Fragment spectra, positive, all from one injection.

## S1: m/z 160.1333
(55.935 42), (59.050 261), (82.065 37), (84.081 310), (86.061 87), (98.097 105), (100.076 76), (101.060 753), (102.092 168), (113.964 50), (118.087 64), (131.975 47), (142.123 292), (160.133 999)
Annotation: Composition C8H18NO2+; not identified further. May be an in-source fragment. RT = 0.6 min.
Peak assignments: 59.050 C3H7O+; 82.065 C5H8N+; 84.081 C5H10N+; 86.061 C4H8NO+; 98.097 C6H12N+; 100.076 C5H10NO+; 101.060 C5H9O2+; 102.092 C5H12NO+; 118.087 C5H12NO2+; 142.123 C8H16NO+; 160.133 C8H18NO2+ (precursor)

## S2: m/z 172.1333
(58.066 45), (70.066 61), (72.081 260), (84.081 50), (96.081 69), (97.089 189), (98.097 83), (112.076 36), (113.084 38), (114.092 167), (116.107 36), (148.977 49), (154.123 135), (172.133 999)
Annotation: Composition C9H18NO2+; not identified further. RT = 0.6 min.
Peak assignments: 58.066 C3H8N+; 70.066 C4H8N+; 72.081 C4H10N+; 84.081 C5H10N+; 96.081 C6H10N+; 98.097 C6H12N+; 112.076 C6H10NO+; 114.092 C6H12NO+; 116.107 C6H14NO+; 154.123 C9H16NO+; 172.133 C9H18NO2+ (precursor)

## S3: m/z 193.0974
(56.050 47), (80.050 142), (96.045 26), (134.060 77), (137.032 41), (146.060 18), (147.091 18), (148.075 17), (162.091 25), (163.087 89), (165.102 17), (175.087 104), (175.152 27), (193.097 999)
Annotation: Likely formula C10H12N2O2 ([M+H]+, ion C10H13N2O2+). RT = 0.6 min.
Ranked candidates for C10H12N2O2 [M+H]+: 3-Hydroxycotinine, CN1C(=O)C(O)CC1c1cccnc1: 0.25; none of these: 0.75
Peak assignments: 56.050 C3H6N+; 80.050 C5H6N+; 96.045 C5H6NO+; 134.060 C8H8NO+; 146.060 C9H8NO+; 147.091 C9H11N2+; 148.075 C9H10NO+; 163.087 C9H11N2O+; 165.102 C9H13N2O+; 175.087 C10H11N2O+; 193.097 C10H13N2O2+ (precursor)

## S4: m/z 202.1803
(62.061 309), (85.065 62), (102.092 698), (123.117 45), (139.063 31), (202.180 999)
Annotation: Level 2: 4-Hydroxy-1-(2-hydroxyethyl)-2,2,6,6-tetramethylpiperidine | C11H23NO2 | [M+H]+ | CC1(C)CC(O)CC(C)(C)N1CCO. RT = 0.7 min.
Peak assignments: 62.061 C2H8NO+; 85.065 C5H9O+; 102.092 C5H12NO+; 123.117 C9H15+; 202.180 C11H24NO2+ (precursor)

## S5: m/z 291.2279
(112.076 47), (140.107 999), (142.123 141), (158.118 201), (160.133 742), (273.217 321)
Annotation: Likely formula C14H30N2O4 ([M+H]+, ion C14H31N2O4+). RT = 0.7 min.
Peak assignments: 112.076 C6H10NO+; 140.107 C8H14NO+; 142.123 C8H16NO+; 158.118 C8H16NO2+; 160.133 C8H18NO2+; 273.217 C14H29N2O3+

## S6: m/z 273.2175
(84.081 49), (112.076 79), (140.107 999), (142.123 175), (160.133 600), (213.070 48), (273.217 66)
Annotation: Composition C14H29N2O3+; not identified further. RT = 0.7 min.
Peak assignments: 84.081 C5H10N+; 112.076 C6H10NO+; 140.107 C8H14NO+; 142.123 C8H16NO+; 160.133 C8H18NO2+; 273.217 C14H29N2O3+ (precursor)

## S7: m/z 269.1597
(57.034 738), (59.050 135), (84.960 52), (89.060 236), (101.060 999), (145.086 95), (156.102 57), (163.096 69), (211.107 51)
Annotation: Likely formula C11H24O7 ([M+H]+, ion C11H25O7+). RT = 0.7 min.
Ranked candidates for C11H24O7 [M+H]+: 1,3-bis[2-(2-hydroxyethoxy)ethoxy]propan-2-ol, OCCOCCOCC(O)COCCOCCO: 0.21; 2-[2-[2,3-bis(2-hydroxyethoxy)propoxy]ethoxy]ethanol, OCCOCCOCC(COCCO)OCCO: 0.09; 2-[2-[1,3-bis(2-hydroxyethoxy)propan-2-yloxy]ethoxy]ethanol, OCCOCCOC(COCCO)COCCO: 0.07; OCCOCCOCC(CO)OCCOCCO (in silico): 0.03; none of these: 0.60
Peak assignments: 57.034 C3H5O+; 59.050 C3H7O+; 89.060 C4H9O2+; 101.060 C5H9O2+; 145.086 C7H13O3+; 163.096 C7H15O4+

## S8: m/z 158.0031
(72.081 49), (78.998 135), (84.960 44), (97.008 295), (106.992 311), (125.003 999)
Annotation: No annotation. RT = 0.7 min

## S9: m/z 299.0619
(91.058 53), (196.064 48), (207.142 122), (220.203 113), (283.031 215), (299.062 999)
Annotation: Unknown. RT = 0.8 min

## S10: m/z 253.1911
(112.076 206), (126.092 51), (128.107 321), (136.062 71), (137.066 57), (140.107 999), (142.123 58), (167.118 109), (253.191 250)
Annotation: Composition C14H25N2O2+; not identified further. RT = 0.8 min.
Peak assignments: 112.076 C6H10NO+; 126.092 C7H12NO+; 128.107 C7H14NO+; 140.107 C8H14NO+; 142.123 C8H16NO+; 167.118 C9H15N2O+; 253.191 C14H25N2O2+ (precursor)

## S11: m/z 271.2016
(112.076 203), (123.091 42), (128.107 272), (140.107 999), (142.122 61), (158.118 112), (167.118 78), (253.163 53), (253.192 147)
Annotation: Likely formula C14H26N2O3 ([M+H]+, ion C14H27N2O3+). RT = 0.8 min.
Peak assignments: 112.076 C6H10NO+; 123.091 C7H11N2+; 128.107 C7H14NO+; 140.107 C8H14NO+; 142.122 C8H16NO+; 158.118 C8H16NO2+; 167.118 C9H15N2O+; 253.192 C14H25N2O2+

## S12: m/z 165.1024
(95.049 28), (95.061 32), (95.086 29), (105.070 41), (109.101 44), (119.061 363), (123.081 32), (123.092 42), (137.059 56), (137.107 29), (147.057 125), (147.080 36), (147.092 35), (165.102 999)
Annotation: Composition C9H13N2O+; not identified further. RT = 0.8 min.
Peak assignments: 95.049 C6H7O+; 95.061 C5H7N2+; 95.086 C7H11+; 105.070 C8H9+; 109.101 C8H13+; 119.061 C7H7N2+; 123.081 C8H11O+; 123.092 C7H11N2+; 137.107 C8H13N2+; 147.092 C9H11N2+; 165.102 C9H13N2O+ (precursor)

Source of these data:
Source given for the study: environmental samples
Acquired on: Q Exactive HF
Preparation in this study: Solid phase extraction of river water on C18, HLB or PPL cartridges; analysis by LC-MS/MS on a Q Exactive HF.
Material: river water dissolved organic matter
Extract: HLB solid phase extraction
Data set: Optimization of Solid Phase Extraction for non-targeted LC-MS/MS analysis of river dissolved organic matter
